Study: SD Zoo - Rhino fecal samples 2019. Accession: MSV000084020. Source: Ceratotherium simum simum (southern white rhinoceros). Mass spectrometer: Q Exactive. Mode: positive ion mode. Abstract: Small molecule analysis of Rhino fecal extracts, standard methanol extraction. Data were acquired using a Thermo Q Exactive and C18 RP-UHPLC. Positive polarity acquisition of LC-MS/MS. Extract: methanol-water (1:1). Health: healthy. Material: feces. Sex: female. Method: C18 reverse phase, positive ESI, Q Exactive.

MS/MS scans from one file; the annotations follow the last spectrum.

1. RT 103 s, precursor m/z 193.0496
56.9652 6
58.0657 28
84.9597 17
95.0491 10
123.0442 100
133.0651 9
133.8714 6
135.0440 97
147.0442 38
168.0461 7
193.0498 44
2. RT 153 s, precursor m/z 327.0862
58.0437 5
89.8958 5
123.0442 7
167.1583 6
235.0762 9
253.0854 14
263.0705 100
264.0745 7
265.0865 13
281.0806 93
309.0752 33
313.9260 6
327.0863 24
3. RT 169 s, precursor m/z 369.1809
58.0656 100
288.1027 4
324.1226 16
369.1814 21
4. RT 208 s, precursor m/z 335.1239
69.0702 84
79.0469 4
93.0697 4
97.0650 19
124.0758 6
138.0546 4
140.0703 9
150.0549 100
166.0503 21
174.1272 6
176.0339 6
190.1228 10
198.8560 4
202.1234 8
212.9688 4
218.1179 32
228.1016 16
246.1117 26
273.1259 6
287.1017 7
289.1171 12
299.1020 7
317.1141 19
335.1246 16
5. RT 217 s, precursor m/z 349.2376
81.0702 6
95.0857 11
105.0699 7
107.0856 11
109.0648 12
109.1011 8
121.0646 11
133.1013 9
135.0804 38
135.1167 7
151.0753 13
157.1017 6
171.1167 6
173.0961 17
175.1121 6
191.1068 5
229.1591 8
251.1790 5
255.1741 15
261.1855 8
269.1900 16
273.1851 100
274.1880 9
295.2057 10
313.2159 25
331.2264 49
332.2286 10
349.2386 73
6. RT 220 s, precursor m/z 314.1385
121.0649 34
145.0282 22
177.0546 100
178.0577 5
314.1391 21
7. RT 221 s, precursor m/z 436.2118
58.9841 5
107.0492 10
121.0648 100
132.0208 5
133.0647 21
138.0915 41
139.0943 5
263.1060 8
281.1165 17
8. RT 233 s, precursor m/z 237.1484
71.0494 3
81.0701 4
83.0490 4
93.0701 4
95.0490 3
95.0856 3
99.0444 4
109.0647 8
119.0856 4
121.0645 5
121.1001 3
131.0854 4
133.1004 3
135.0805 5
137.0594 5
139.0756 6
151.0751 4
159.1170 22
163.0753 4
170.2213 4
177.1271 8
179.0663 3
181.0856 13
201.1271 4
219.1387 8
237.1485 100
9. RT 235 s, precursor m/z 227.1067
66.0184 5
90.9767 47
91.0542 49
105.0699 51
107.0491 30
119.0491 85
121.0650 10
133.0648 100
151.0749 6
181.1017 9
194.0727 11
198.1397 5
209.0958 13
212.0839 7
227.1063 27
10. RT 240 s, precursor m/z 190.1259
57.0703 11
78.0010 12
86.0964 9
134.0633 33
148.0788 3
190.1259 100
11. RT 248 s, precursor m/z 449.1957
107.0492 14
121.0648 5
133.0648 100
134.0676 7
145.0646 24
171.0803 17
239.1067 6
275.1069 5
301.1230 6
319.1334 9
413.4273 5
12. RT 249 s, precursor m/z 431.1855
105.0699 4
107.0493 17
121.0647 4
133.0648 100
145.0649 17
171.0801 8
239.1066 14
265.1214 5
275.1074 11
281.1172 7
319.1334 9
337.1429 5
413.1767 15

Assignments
1 (193.0496): Ion C10H9O4+, likely [M+H]+ of C10H8O4; structure open.
Peak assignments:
  m/z 193.0498 precursor
  m/z 147.0442 C9H7O2+ loss of CH2O2
  m/z 135.0440 C8H7O2+ loss of C2H2O2
  m/z 123.0442 C7H7O2+ loss of C3H2O2
  m/z 95.0491 C6H7O+ loss of C4H2O3
2 (327.0862): Ion C18H15O6+, likely [M+H]+ of C18H14O6; structure open.
Peak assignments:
  m/z 327.0863 precursor
  m/z 309.0752 C18H13O5+ loss of H2O
  m/z 281.0806 C17H13O4+ loss of CH2O2
  m/z 265.0865 C17H13O3+ loss of CH2O3
  m/z 263.0705 C17H11O3+ loss of CH2O2 + H2O
  m/z 253.0854 C16H13O3+ loss of C2H2O3
  m/z 235.0762 C16H11O2+ loss of C2H4O4
  m/z 123.0442 C7H7O2+
3 (369.1809): Ion C21H25N2O4+, likely [M+H]+ of C21H24N2O4; structure open.
Peak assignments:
  m/z 369.1814 precursor
  m/z 324.1226 C19H18NO4+ loss of C2H7N
  m/z 288.1027 C19H14NO2+ loss of C2H11NO2
  m/z 58.0656 C3H8N+
4 (335.1239): The ion is C16H19N2O6+.
Peak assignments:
  m/z 335.1246 precursor
  m/z 317.1141 C16H17N2O5+ loss of H2O
  m/z 299.1020 C16H15N2O4+ loss of 2 H2O
  m/z 246.1117 C14H16NO3+ loss of C2H3NO3
  m/z 228.1016 C14H14NO2+ loss of C2H5NO4
  m/z 218.1179 C13H16NO2+ loss of C3H3NO4
  m/z 202.1234 C13H16NO+ loss of C3H3NO5
  m/z 190.1228 C12H16NO+ loss of C4H3NO5
  m/z 176.0339 C9H6NO3+ loss of C7H13NO3
  m/z 174.1272 C12H16N+ loss of C4H3NO6
  m/z 166.0503 C8H8NO3+ loss of C8H11NO3
  m/z 150.0549 C8H8NO2+ loss of C8H11NO4
  m/z 140.0703 C7H10NO2+ loss of C9H9NO4
  m/z 138.0546 C7H8NO2+ loss of C9H11NO4
  m/z 124.0758 C7H10NO+
  m/z 97.0650 C6H9O+
  m/z 93.0697 C7H9+
  m/z 69.0702 C5H9+
5 (349.2376): The ion is C21H33O4+.
Peak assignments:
  m/z 349.2386 precursor
  m/z 331.2264 C21H31O3+ loss of H2O
  m/z 313.2159 C21H29O2+ loss of 2 H2O
  m/z 295.2057 C21H27O+ loss of 3 H2O
  m/z 273.1851 C18H25O2+ loss of C3H8O2
  m/z 269.1900 C19H25O+ loss of C2H8O3
  m/z 261.1855 C17H25O2+ loss of C4H8O2
  m/z 255.1741 C18H23O+ loss of C3H10O3
  m/z 251.1790 C19H23+ loss of C2H10O4
  m/z 229.1591 C16H21O+ loss of C5H12O3
  m/z 191.1068 C12H15O2+ loss of C9H18O2
  m/z 175.1121 C12H15O+ loss of C9H18O3
  m/z 173.0961 C12H13O+ loss of C9H20O3
  m/z 171.1167 C13H15+ loss of C8H18O4
  m/z 157.1017 C12H13+ loss of C9H20O4
  m/z 151.0753 C9H11O2+ loss of C12H22O2
  m/z 135.1167 C10H15+
  m/z 135.0804 C9H11O+
  m/z 133.1013 C10H13+
  m/z 121.0646 C8H9O+
  m/z 109.1011 C8H13+
  m/z 109.0648 C7H9O+
  m/z 107.0856 C8H11+
  m/z 105.0699 C8H9+
  m/z 95.0857 C7H11+
  m/z 81.0702 C6H9+
6 (314.1385): The ion is C18H20NO4+.
Peak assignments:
  m/z 314.1391 precursor
  m/z 177.0546 C10H9O3+ loss of C8H11NO
  m/z 145.0282 C9H5O2+ loss of C9H15NO2
  m/z 121.0649 C8H9O+ loss of C10H11NO3
7 (436.2118): Tentative composition C26H30NO5+.
Peak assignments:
  m/z 281.1165 C18H17O3+ loss of C8H13NO2
  m/z 263.1060 C18H15O2+ loss of C8H15NO3
  m/z 138.0915 C8H12NO+
  m/z 133.0647 C9H9O+
  m/z 121.0648 C8H9O+
  m/z 107.0492 C7H7O+
8 (237.1484): The ion is C14H21O3+.
Peak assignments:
  m/z 237.1485 precursor
  m/z 219.1387 C14H19O2+ loss of H2O
  m/z 201.1271 C14H17O+ loss of 2 H2O
  m/z 181.0856 C10H13O3+ loss of C4H8
  m/z 177.1271 C12H17O+ loss of C2H4O2
  m/z 163.0753 C10H11O2+ loss of C4H10O
  m/z 159.1170 C12H15+ loss of C2H6O3
  m/z 151.0751 C9H11O2+ loss of C5H10O
  m/z 139.0756 C8H11O2+ loss of C6H10O
  m/z 137.0594 C8H9O2+ loss of C6H12O
  m/z 135.0805 C9H11O+ loss of C5H10O2
  m/z 133.1004 C10H13+ loss of C4H8O3
  m/z 131.0854 C10H11+ loss of C4H10O3
  m/z 121.0645 C8H9O+ loss of C6H12O2
  m/z 119.0856 C9H11+ loss of C5H10O3
  m/z 109.0647 C7H9O+ loss of C7H12O2
  m/z 99.0444 C5H7O2+ loss of C9H14O
  m/z 95.0856 C7H11+ loss of C7H10O3
  m/z 95.0490 C6H7O+ loss of C8H14O2
  m/z 93.0701 C7H9+ loss of C7H12O3
  m/z 83.0490 C5H7O+ loss of C9H14O2
  m/z 81.0701 C6H9+ loss of C8H12O3
  m/z 71.0494 C4H7O+ loss of C10H14O2
9 (227.1067): The ion is C15H15O2+. Class: Stilbenes.
Peak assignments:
  m/z 227.1063 precursor
  m/z 209.0958 C15H13O+ loss of H2O
  m/z 194.0727 C14H10O+•
  m/z 181.1017 C14H13+ loss of CH2O2
  m/z 151.0749 C9H11O2+ loss of C6H4
  m/z 133.0648 C9H9O+ loss of C6H6O
  m/z 121.0650 C8H9O+ loss of C7H6O
  m/z 119.0491 C8H7O+ loss of C7H8O
  m/z 107.0491 C7H7O+ loss of C8H8O
  m/z 105.0699 C8H9+ loss of C7H6O2
  m/z 91.0542 C7H7+ loss of C8H8O2
10 (190.1259): Ion C9H20NOS+, likely [M+H]+ of C9H19NOS; structure open.
Peak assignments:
  m/z 190.1259 precursor
  m/z 148.0788 C6H14NOS+ loss of C3H6
  m/z 134.0633 C5H12NOS+ loss of C4H8
  m/z 86.0964 C5H12N+ loss of C4H8OS
  m/z 78.0010 CH4NOS+ loss of C8H16
  m/z 57.0703 C4H9+ loss of C5H11NOS
11 (449.1957): Ion C27H29O6+, likely [M+H]+ of C27H28O6; structure open.
Peak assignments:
  m/z 319.1334 C21H19O3+ loss of C6H10O3
  m/z 301.1230 C21H17O2+ loss of C6H12O4
  m/z 275.1069 C19H15O2+ loss of C8H14O4
  m/z 239.1067 C16H15O2+
  m/z 171.0803 C12H11O+
  m/z 145.0646 C10H9O+
  m/z 133.0648 C9H9O+
  m/z 121.0648 C8H9O+
  m/z 107.0492 C7H7O+
12 (431.1855): The ion is C27H27O5+.
Peak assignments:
  m/z 337.1429 C21H21O4+ loss of C6H6O
  m/z 319.1334 C21H19O3+ loss of C6H8O2
  m/z 281.1172 C18H17O3+ loss of C9H10O2
  m/z 275.1074 C19H15O2+ loss of C8H12O3
  m/z 265.1214 C18H17O2+ loss of C9H10O3
  m/z 239.1066 C16H15O2+ loss of C11H12O3
  m/z 171.0801 C12H11O+
  m/z 145.0649 C10H9O+
  m/z 133.0648 C9H9O+
  m/z 121.0647 C8H9O+
  m/z 107.0493 C7H7O+
  m/z 105.0699 C8H9+
